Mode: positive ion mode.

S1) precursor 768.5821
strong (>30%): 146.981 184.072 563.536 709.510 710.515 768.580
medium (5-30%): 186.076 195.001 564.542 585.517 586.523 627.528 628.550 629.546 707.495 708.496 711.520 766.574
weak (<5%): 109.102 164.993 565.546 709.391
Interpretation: Best formula C42H84NO7P as [M+Na]+; not identified further. Retention 10.9 min.
Annotated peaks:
- 146.981: C2H5NaO4P+
- 195.001: C3H9NaO6P+
- 709.510: C39H75NaO7P+ loss of C3H9N

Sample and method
Organism: Mus musculus
Mass spectrometer: maXis
Preparation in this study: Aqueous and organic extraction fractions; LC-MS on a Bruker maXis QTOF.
Run details: extract: aqueous
Project: Mouse dataset
